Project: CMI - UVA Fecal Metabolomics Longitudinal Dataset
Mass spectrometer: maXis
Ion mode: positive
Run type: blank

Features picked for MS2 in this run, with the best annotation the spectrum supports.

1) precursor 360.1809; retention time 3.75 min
105.0338 75 C7H5O+
106.0364 10
114.0885 7
119.0478 21
122.0295 8
158.9873 7
163.0763 100 C10H11O2+
174.1323 8
213.0184 6
218.8989 7
218.9451 10
231.0320 9
236.9807 5
249.9294 5
259.1057 8
267.0408 7
277.0208 6
297.1274 8
300.0775 5
309.9598 11
323.1797 8
Result: Ion formula C20H26NO5+; adduct and structure open.

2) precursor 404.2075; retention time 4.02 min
85.0284 4 C4H5O2+
91.0544 7 C7H7+
93.0700 14 C7H9+
99.0461 5
105.0699 100 C8H9+
106.0740 8
111.0453 11
119.0511 4
121.0635 62
129.0542 15 C6H9O3+
147.0657 12 C6H11O4+
201.0967 4
267.1237 11 C14H19O5+
387.1804 6 C22H27O6+
Result: Ion C22H30NO6+, likely [M+NH4]+ of C22H26O6; structure open.
Candidates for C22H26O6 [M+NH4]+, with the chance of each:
- 0.47 Cc1ccc(C2OC3COC(c4ccc(C)cc4)OC3C(C(O)CO)O2)cc1
- 0.09 Cc1ccc(C2OCC(C(O)C(O)C3COC(c4ccc(C)cc4)O3)O2)cc1
- 0.04 Cc1ccccc1C1OC2COC(c3ccccc3C)OC2C(C(O)CO)O1
- 0.03 Cc1ccc(C2OCC(C3OC(c4ccc(C)cc4)OC3C(O)CO)O2)cc1
- 0.37 none of these

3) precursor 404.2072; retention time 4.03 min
93.0691 10 C7H9+
105.0696 100 C8H9+
106.0737 8
111.0432 5 C6H7O2+
121.0651 52 C8H9O+
122.0674 5
129.0546 10 C6H9O3+
147.0652 15 C6H11O4+
166.0386 5
226.0674 11
267.1222 9 C14H19O5+
286.0955 6
387.1790 5 C22H27O6+
Result: Ion C22H30NO6+, likely [M+NH4]+ of C22H26O6; structure open.
Candidates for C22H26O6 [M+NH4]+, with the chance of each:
- 0.47 Cc1ccc(C2OC3COC(c4ccc(C)cc4)OC3C(C(O)CO)O2)cc1
- 0.09 Cc1ccc(C2OCC(C(O)C(O)C3COC(c4ccc(C)cc4)O3)O2)cc1
- 0.04 Cc1ccccc1C1OC2COC(c3ccccc3C)OC2C(C(O)CO)O1
- 0.03 Cc1ccc(C2OCC(C3OC(c4ccc(C)cc4)OC3C(O)CO)O2)cc1
- 0.37 none of these

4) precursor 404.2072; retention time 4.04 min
83.0484 5 C5H7O+
85.0292 4 C4H5O2+
91.0527 4
93.0701 11 C7H9+
105.0691 100 C8H9+
106.0743 5
111.0441 5 C6H7O2+
121.0642 49 C8H9O+
129.0552 6 C6H9O3+
147.0653 10 C6H11O4+
166.0394 5
226.0669 5
267.1240 9 C14H19O5+
286.0977 12 C20H14O2+•
387.1775 6
Result: Ion C22H30NO6+, likely [M+NH4]+ of C22H26O6; structure open.
Candidates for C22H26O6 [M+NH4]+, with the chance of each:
- 0.47 Cc1ccc(C2OC3COC(c4ccc(C)cc4)OC3C(C(O)CO)O2)cc1
- 0.09 Cc1ccc(C2OCC(C(O)C(O)C3COC(c4ccc(C)cc4)O3)O2)cc1
- 0.04 Cc1ccccc1C1OC2COC(c3ccccc3C)OC2C(C(O)CO)O1
- 0.03 Cc1ccc(C2OCC(C3OC(c4ccc(C)cc4)OC3C(O)CO)O2)cc1
- 0.37 none of these

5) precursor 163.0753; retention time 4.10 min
84.9655 13
91.0547 12 C7H7+
94.9828 6
102.9695 8
105.0335 100 C7H5O+
107.0696 7
110.9700 9
115.9630 8
137.0538 8
137.1306 5
146.0827 9
151.0049 9
163.0759 30 C10H11O2+ (precursor)
Result: Ion C10H11O2+, likely [M+H]+ of C10H10O2; structure open.
Candidates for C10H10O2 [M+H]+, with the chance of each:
- 0.30 Benzoylacetone, CC(=O)CC(=O)c1ccccc1
- 0.13 1-ethyl-3-phenyl-2,4-dioxabicyclo[1.1.0]butane, CCC12OC1(c1ccccc1)O2
- 0.12 3-methyl-2,4-benzodioxepine, CC1OC=c2ccccc2=CO1
- 0.09 Allyl benzoate, C=CCOC(=O)c1ccccc1
- 0.36 none of these

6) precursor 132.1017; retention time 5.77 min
86.0961 100 C5H12N+
87.1001 6
87.9690 7
89.0002 6
116.0029 6
117.9341 5
132.1026 24 C6H14NO2+ (precursor)
Result: Ion C6H14NO2+, likely [M+H]+ of C6H13NO2; structure open.
Candidates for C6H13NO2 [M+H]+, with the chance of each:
- 0.34 Leucine, CC(C)CC(N)C(=O)O
- 0.03 Isoleucine, CCC(C)C(N)C(=O)O
- 0.63 none of these

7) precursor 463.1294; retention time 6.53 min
149.0444 8
151.0259 7
167.0531 18
207.0323 23
209.0140 12
210.0084 6
223.0653 65 C14H8FN2+
223.9289 5
224.0644 13
225.0433 83
226.0437 16
248.9869 7
265.0349 5
266.9984 12
268.0034 6
283.0271 7
285.0157 9
297.0767 11
299.0635 100
300.0678 8
301.0720 6 C14H15F2O3S+
302.0618 5 C16H10F2NO3+
337.0976 6
355.0690 20
356.0673 6
357.0595 10
371.1039 7
408.1597 6
Result: Ion formula C23H22F3N2O3S+; adduct and structure open.

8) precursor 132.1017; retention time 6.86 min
79.9944 6
86.0957 100 C5H12N+
88.0018 7
92.9025 4
93.0100 7
98.0069 7
98.9633 5
106.0133 6
113.9634 6
132.1011 56 C6H14NO2+ (precursor)
Result: Ion C6H14NO2+, likely [M+H]+ of C6H13NO2; structure open.
Candidates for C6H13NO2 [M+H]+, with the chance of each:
- 0.18 Isoleucine, CCC(C)C(N)C(=O)O
- 0.04 Leucine, CC(C)CC(N)C(=O)O
- 0.78 none of these
